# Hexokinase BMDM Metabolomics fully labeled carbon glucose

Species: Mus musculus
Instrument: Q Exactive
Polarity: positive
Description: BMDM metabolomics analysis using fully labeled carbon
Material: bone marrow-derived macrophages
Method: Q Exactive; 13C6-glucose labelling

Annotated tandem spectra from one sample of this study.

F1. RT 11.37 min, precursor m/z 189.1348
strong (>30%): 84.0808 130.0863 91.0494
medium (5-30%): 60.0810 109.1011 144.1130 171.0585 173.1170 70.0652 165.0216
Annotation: The ion is C7H17N4O2+. Likely class: Carboxylic acids and derivatives. Confidence 1.00.
Assigned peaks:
  144.1130 = C6H14N3O+ (CH3NO lost)
  130.0863 = C6H12NO2+ (CH5N3 lost)
  91.0494 = C2H7N2O2+ (C5H10N2 lost)
  84.0808 = C5H10N+
  70.0652 = C4H8N+
  60.0810 = C3H10N+

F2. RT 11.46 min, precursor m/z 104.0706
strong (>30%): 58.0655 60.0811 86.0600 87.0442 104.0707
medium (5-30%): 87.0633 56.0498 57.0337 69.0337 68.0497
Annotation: C4H10NO2+; most likely C4H9NO2 as [M+H]+. No structure assigned. Confidence 0.90.
Assigned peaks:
  104.0707 = C4H10NO2+ precursor
  87.0442 = C4H7O2+ (NH3 lost)
  86.0600 = C4H8NO+ (H2O lost)
  69.0337 = C4H5O+ (H2O + NH3 lost)
  68.0497 = C4H6N+ (2 H2O lost)
  60.0811 = C3H10N+ (CO2 lost)
  58.0655 = C3H8N+ (CH2O2 lost)
  57.0337 = C3H5O+ (CH5NO lost)
  56.0498 = C3H6N+ (CH4O2 lost)

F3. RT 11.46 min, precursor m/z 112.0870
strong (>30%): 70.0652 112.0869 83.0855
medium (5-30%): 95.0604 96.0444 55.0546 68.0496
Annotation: C5H10N3+; most likely C5H9N3 as [M+H]+. No structure assigned. Confidence 0.97.
Assigned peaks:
  112.0869 = C5H10N3+ precursor
  95.0604 = C5H7N2+ (NH3 lost)
  70.0652 = C4H8N+ (CH2N2 lost)
  68.0496 = C4H6N+ (CH4N2 lost)
  55.0546 = C4H7+ (CH3N3 lost)
Chance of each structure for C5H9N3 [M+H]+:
  0.23 2,5-dihydropyrrole-1-carboximidamide, N=C(N)N1CC=CC1
  0.13 5-imino-3,4-dihydro-2H-pyridin-6-amine, N=C1CCCN=C1N
  0.07 6-methyl-4,5-dihydropyrimidin-2-amine, CC1=NC(N)=NCC1
  0.57 something else

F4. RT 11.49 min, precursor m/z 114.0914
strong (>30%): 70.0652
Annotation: C6H12NO+; most likely C6H11NO as [M+H]+. No structure assigned. Confidence 0.97.
Assigned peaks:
  70.0652 = C4H8N+ (C2H4O lost)
Chance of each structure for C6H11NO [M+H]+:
  0.26 2,4,5-trimethyl-2,5-dihydro-1,3-oxazole, CC1=NC(C)OC1C
  0.74 something else

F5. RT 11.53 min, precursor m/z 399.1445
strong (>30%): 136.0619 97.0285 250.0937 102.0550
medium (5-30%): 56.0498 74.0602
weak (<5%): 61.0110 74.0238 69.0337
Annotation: Level 2: S-adenosyl-L-methionine | C15H22N6O5S | [M+H]+ | C[S+](CCC(N)C(=O)[O-])CC1OC(n2cnc3c(N)ncnc32)C(O)C1O. Compound class: Nucleosides, nucleotides, and analogues > 5-deoxyribonucleosides.
Assigned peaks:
  250.0937 = C10H12N5O3+ (piece *CC1OC(n2cnc3c(N)ncnc32)C(O)C1O)
  136.0619 = C5H6N5+ protonated adenine
  102.0550 = C4H8NO2+
  97.0285 = C5H5O2+
  74.0602 = C3H8NO+
  74.0238 = C2H4NO2+
  69.0337 = C4H5O+
  61.0110 = C2H5S+
  56.0498 = C3H6N+

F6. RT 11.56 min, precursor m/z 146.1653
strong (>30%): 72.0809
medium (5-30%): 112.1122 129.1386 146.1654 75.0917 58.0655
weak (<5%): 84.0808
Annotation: Neutral formula C7H19N3 ([M+H]+); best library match spermidine, SMILES NCCCCNCCCN. Class: Organic nitrogen compounds / Organonitrogen compounds.
Assigned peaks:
  146.1654 = C7H20N3+ precursor
  129.1386 = C7H17N2+ (NH3 lost)
  75.0917 = C3H11N2+ (C4H9N lost)
  72.0809 = C4H10N+ (piece *CCCCN)
  58.0655 = C3H8N+ (C4H12N2 lost)

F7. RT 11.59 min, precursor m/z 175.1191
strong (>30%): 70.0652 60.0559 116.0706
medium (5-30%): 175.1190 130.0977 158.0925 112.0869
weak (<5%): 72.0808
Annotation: Level 2: Arginine | C6H14N4O2 | [M+H]+ | N=C(N)NCCCC(N)C(=O)O. Belongs to Carboxylic acids and derivatives.
Assigned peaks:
  175.1190 = C6H15N4O2+ precursor
  158.0925 = C6H12N3O2+ (NH3 lost)
  130.0977 = C5H12N3O+ (CH3NO lost)
  116.0706 = C5H10NO2+ (piece *CCCC(N)C(=O)O)
  112.0869 = C5H10N3+ (CH5NO2 lost)
  72.0808 = C4H10N+
  70.0652 = C4H8N+

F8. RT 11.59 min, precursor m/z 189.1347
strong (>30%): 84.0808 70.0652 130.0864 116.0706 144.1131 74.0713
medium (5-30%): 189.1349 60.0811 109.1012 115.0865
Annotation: The ion is C7H17N4O2+. Likely class: Carboxylic acids and derivatives. Confidence 1.00.
Assigned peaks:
  189.1349 = C7H17N4O2+ precursor
  144.1131 = C6H14N3O+ (CH3NO lost)
  130.0864 = C6H12NO2+ (CH5N3 lost)
  116.0706 = C5H10NO2+ (C2H7N3 lost)
  115.0865 = C5H11N2O+ (C2H6N2O lost)
  84.0808 = C5H10N+
  70.0652 = C4H8N+
  60.0811 = C3H10N+

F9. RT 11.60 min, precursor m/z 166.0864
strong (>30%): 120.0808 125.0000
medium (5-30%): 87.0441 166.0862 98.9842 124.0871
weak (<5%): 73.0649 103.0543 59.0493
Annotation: The ion is C9H12NO2+. Confidence 1.00.
Assigned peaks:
  166.0862 = C9H12NO2+ precursor
  120.0808 = C8H10N+ (CH2O2 lost)
  103.0543 = C8H7+ (CH5NO2 lost)
  87.0441 = C4H7O2+ (C5H5N lost)
  73.0649 = C4H9O+ (C5H3NO lost)
Chance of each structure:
  0.30 Cinnamic acid, O=C(O)C=Cc1ccccc1 as [M+NH4]+
  0.12 Phenylalanine, NC(Cc1ccccc1)C(=O)O as [M+H]+
  0.58 something else

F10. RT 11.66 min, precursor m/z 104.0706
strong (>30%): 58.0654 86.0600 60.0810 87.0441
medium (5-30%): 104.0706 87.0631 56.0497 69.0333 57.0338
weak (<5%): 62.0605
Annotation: C4H10NO2+; most likely C4H9NO2 as [M+H]+. No structure assigned. Confidence 0.90.
Assigned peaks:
  104.0706 = C4H10NO2+ precursor
  87.0441 = C4H7O2+ (NH3 lost)
  86.0600 = C4H8NO+ (H2O lost)
  69.0333 = C4H5O+ (H2O + NH3 lost)
  60.0810 = C3H10N+ (CO2 lost)
  58.0654 = C3H8N+ (CH2O2 lost)
  57.0338 = C3H5O+ (CH5NO lost)
  56.0497 = C3H6N+ (CH4O2 lost)

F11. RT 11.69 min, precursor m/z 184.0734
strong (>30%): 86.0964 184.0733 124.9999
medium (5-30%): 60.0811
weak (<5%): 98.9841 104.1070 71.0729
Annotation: The ion is C5H15NO4P+. Confidence 1.00.
Assigned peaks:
  184.0733 = C5H15NO4P+ precursor
  124.9999 = C2H6O4P+ (C3H9N lost)
  98.9841 = H4O4P+ (C5H11N lost)
  86.0964 = C5H12N+ (H3PO4 lost)
  60.0811 = C3H10N+

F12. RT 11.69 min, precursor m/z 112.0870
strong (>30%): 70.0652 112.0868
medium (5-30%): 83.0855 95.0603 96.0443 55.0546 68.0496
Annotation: C5H10N3+; most likely C5H9N3 as [M+H]+. No structure assigned. Confidence 0.97.
Assigned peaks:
  112.0868 = C5H10N3+ precursor
  95.0603 = C5H7N2+ (NH3 lost)
  70.0652 = C4H8N+ (CH2N2 lost)
  68.0496 = C4H6N+ (CH4N2 lost)
  55.0546 = C4H7+ (CH3N3 lost)
Chance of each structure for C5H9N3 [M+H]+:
  0.23 2,5-dihydropyrrole-1-carboximidamide, N=C(N)N1CC=CC1
  0.13 5-imino-3,4-dihydro-2H-pyridin-6-amine, N=C1CCCN=C1N
  0.07 6-methyl-4,5-dihydropyrimidin-2-amine, CC1=NC(N)=NCC1
  0.57 something else
